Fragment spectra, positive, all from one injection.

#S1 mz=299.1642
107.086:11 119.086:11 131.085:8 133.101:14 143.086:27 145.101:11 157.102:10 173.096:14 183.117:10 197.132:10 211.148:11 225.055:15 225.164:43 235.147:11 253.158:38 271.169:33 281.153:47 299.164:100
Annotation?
The ion is C19H23O3+. It comes off at 7.6 min.

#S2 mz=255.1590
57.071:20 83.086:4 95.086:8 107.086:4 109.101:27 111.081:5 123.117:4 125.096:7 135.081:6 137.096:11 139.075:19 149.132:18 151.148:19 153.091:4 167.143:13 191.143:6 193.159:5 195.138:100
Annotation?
Peaks explained: 195.138 C12H19O2+, 139.075 C8H11O2+, 109.101 C8H13+, 57.071 C4H9+. Ion C14H23O4+, likely [M+H]+ of C14H22O4; structure open. It comes off at 7.7 min.

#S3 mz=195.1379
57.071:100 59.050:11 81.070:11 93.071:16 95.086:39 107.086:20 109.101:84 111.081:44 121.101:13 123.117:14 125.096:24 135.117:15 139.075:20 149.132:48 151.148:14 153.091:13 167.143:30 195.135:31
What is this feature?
The ion is C12H19O2+. It comes off at 7.7 min.

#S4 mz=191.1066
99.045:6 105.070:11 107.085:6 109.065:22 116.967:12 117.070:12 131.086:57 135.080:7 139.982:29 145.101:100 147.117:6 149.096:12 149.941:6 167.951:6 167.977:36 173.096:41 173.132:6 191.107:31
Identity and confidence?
Peaks explained: 173.096 C12H13O+, 145.101 C11H13+, 131.086 C10H11+. The ion is C12H15O2+. It comes off at 7.8 min.
Ranked candidates for C12H14O2 [M+H]+: 0.14 Ligustilide, CCCC=C1OC(=O)C2=C1CCC=C2; 0.86 not listed

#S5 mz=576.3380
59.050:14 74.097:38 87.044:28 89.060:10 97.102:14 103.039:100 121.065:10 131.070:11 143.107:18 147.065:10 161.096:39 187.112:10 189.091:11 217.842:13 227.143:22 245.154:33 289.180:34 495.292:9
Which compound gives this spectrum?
The ion is C28H50NO11+. It comes off at 7.8 min.

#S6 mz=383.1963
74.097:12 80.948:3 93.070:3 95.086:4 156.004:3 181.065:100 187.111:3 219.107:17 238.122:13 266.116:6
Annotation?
Ion C22H27N2O4+, likely [M+H]+ of C22H26N2O4; structure open. It comes off at 7.8 min.

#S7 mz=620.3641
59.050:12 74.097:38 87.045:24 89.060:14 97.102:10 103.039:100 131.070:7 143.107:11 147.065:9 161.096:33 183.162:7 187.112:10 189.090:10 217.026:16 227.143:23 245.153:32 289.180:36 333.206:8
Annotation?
Fragment formulas: 245.153 C16H21O2+, 227.143 C16H19O+, 161.096 C11H13O+, 103.039 C4H7O3+, 89.060 C4H9O2+, 87.045 C4H7O2+. The ion is C30H54NO12+. Likely class: Benzene and substituted derivatives. It comes off at 7.9 min.

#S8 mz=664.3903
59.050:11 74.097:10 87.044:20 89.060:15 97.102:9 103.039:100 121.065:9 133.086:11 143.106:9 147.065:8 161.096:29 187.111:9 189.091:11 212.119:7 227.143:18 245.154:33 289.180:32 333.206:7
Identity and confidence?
Ion C32H58NO13+, likely [M+NH4]+ of C32H54O13; structure open. It comes off at 7.9 min.

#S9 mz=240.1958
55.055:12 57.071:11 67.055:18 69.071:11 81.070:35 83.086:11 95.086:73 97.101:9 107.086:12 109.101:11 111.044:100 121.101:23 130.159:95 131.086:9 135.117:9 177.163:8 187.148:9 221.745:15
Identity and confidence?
The ion is C14H26NO2+. It comes off at 7.9 min.

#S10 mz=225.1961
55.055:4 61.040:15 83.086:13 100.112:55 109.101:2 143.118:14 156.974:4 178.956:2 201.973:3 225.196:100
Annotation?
C13H24N2O, seen as [M+H]+; assigned to Dicyclohexylurea, O=C(NC1CCCCC1)NC1CCCCC1. Likely class: Organic carbonic acids and derivatives. It comes off at 7.9 min.
Ranked candidates for C13H24N2O [M+H]+: 0.96 Dicyclohexylurea, O=C(NC1CCCCC1)NC1CCCCC1; 0.04 not listed

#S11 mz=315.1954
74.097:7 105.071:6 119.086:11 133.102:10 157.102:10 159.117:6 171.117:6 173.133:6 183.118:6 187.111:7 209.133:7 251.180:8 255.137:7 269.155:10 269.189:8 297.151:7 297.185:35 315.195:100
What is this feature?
The ion is C20H27O3+. It comes off at 8.1 min.

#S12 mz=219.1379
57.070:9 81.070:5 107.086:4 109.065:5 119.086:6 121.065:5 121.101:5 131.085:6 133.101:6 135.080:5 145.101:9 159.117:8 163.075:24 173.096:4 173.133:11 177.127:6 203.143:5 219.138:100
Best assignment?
Peaks explained: 173.133 C13H17+, 163.075 C10H11O2+, 57.070 C4H9+. The ion is C14H19O2+. It comes off at 8.1 min.

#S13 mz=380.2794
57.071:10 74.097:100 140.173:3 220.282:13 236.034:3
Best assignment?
Assigned ions: 74.097 C4H12N+, 57.071 C4H9+. The ion is C22H38NO4+. It comes off at 8.2 min.

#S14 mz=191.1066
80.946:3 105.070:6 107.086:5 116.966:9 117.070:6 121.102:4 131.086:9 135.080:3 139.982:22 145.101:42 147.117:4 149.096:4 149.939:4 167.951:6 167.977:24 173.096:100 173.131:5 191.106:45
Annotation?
The ion is C12H15O2+. It comes off at 8.2 min.
Ranked candidates for C12H14O2 [M+H]+: 0.14 Ligustilide, CCCC=C1OC(=O)C2=C1CCC=C2; 0.86 not listed

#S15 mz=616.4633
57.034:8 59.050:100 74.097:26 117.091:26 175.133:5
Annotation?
The ion is C30H66NO11+. It comes off at 8.2 min.

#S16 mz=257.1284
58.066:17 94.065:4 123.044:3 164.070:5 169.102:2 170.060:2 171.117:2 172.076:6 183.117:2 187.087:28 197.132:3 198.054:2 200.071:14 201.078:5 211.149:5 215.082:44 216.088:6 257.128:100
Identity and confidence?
Neutral losses: C3H6 (propene) to 215.082. C15H16N2O2, seen as [M+H]+. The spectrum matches IPPD-Q, CC(C)NC1=CC(=O)C(Nc2ccccc2)=CC1=O (MSI level 2). A positional isomer or stereoisomer could give the same spectrum. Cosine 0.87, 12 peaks. It comes off at 8.2 min.

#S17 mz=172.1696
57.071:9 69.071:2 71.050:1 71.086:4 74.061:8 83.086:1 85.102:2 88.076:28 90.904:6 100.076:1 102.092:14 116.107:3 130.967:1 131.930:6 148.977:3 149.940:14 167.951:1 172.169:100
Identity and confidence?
Main product ions: 102.092 C5H12NO+, 88.076 C4H10NO+, 57.071 C4H9+. Ion C10H22NO+, likely [M+H]+ of C10H21NO; structure open. It comes off at 8.3 min.
Ranked candidates for C10H21NO [M+H]+: 0.49 Decanamide, CCCCCCCCCC(N)=O; 0.51 not listed

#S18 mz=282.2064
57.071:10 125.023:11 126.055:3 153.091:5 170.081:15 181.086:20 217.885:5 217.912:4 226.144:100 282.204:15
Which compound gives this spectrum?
Ion C16H28NO3+, likely [M+H]+ of C16H27NO3; structure open. It comes off at 8.4 min.

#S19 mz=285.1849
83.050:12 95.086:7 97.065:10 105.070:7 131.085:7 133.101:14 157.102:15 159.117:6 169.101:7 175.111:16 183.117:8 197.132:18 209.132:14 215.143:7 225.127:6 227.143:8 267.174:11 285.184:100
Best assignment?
The ion is C19H25O2+. It comes off at 8.4 min.
Ranked candidates: 0.25 Androsta-4,6-diene-3,17-dione, CC12CCC3C(C=CC4=CC(=O)CCC43C)C1CCC2=O as [M+H]+; 0.04 6beta-hydroxyandrost-4-ene-3,17-dione, CC12CCC3C(CC(O)C4=CC(=O)CCC43C)C1CCC2=O as [M+H-H2O]+; 0.03 CC12CCC3C4(C)CCC(=O)C=C4CCC3(O)C1CCC2=O as [M+H-H2O]+; 0.68 not listed

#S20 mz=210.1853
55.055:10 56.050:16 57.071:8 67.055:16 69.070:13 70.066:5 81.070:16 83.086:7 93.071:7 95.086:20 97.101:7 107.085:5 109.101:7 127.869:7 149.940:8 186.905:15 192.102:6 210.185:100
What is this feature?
Peaks explained: 95.086 C7H11+, 81.070 C6H9+, 67.055 C5H7+, 56.050 C3H6N+. The ion is C13H24NO+. It comes off at 8.4 min.
Ranked candidates for C13H23NO [M+H]+: 0.12 CC(=O)CCCCCCCCCCC#N (in silico); 0.06 N-prop-2-ynyldecanamide, C#CCNC(=O)CCCCCCCCC; 0.05 N-[(2E,4E)-dodeca-2,4-dienyl]formamide, CCCCCCCC=CC=CCNC=O; 0.77 not listed

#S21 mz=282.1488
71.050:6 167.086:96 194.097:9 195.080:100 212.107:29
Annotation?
Ion C18H20NO2+, likely [M+H]+ of C18H19NO2; structure open. It comes off at 8.5 min.
Ranked candidates for C18H19NO2 [M+H]+: 0.07 CCCC(=O)NC(C(=O)c1ccccc1)c1ccccc1 (in silico); 0.05 2-methyl-N-(2-oxo-1,2-diphenylethyl)propanamide, CC(C)C(=O)NC(C(=O)c1ccccc1)c1ccccc1; 0.88 not listed

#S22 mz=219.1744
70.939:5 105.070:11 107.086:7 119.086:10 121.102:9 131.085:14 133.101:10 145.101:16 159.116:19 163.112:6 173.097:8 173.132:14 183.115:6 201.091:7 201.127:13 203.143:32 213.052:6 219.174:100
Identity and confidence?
Fragments: 203.143 C14H19O+, 159.116 C12H15+, 145.101 C11H13+, 133.101 C10H13+, 131.085 C10H11+, 105.070 C8H9+. The ion is C15H23O+. It comes off at 8.6 min.

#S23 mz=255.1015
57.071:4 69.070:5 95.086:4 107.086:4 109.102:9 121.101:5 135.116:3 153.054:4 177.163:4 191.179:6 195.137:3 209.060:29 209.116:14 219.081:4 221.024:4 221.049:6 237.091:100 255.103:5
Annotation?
Ion C16H15O3+, likely [M+H]+ of C16H14O3; structure open. It comes off at 8.6 min.

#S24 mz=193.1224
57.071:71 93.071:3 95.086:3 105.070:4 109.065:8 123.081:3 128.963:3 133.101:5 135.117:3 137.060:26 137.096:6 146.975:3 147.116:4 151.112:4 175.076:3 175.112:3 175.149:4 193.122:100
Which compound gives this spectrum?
Fragments: 137.060 C8H9O2+, 109.065 C7H9O+, 57.071 C4H9+. Ion C12H17O2+, likely [M+H]+ of C12H16O2; structure open. Likely class: Benzene and substituted derivatives. It comes off at 8.6 min.
Ranked candidates for C12H16O2 [M+H]+: 0.10 3-tert-butyl-4-methoxybenzaldehyde, COc1ccc(C=O)cc1C(C)(C)C; 0.05 5-tert-butyl-2-methoxybenzaldehyde, COc1ccc(C(C)(C)C)cc1C=O; 0.85 not listed

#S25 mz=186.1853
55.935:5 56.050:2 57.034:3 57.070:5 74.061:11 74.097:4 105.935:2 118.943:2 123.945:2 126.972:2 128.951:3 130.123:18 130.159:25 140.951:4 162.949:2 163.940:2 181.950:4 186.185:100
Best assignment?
Ion C11H24NO+, likely [M+H]+ of C11H23NO; structure open. It comes off at 8.7 min.
Ranked candidates for C11H23NO [M+H]+: 0.36 N,N-dibutylpropanamide, CCCCN(CCCC)C(=O)CC; 0.64 not listed

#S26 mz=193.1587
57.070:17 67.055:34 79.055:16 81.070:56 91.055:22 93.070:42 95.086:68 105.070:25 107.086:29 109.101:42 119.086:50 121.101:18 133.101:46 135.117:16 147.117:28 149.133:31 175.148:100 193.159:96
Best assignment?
Level 3: related to the [M+H-2H2O]+ ion of 12-Hydroxy lauric acid, O=C(O)CCCCCCCCCCCO, with +C (+12.0000 Da). Ion formula C13H21O+. It comes off at 8.7 min.

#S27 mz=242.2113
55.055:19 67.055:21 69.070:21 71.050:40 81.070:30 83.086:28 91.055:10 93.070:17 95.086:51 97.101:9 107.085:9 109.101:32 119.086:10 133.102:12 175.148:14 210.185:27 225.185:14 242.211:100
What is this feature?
The ion is C14H28NO2+. It comes off at 8.7 min.

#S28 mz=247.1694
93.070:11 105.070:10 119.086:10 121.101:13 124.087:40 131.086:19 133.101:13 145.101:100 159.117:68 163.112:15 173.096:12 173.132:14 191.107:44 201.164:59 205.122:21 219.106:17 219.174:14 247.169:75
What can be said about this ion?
Peaks explained: 201.164 C15H21+, 191.107 C12H15O2+, 159.117 C12H15+, 145.101 C11H13+. The ion is C16H23O2+. It comes off at 8.9 min.

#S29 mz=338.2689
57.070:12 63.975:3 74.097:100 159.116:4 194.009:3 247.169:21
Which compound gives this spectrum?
The ion is C20H36NO3+. It comes off at 8.9 min.

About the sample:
Source given for the study: environmental samples
Acquired on: Q Exactive
Preparation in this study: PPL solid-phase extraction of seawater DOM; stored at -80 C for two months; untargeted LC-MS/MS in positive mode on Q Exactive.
Sample: method: LC-MS/MS positive mode, Q Exactive; material: seawater dissolved organic matter (PPL extract); setting: shipboard incubation experiment
Study: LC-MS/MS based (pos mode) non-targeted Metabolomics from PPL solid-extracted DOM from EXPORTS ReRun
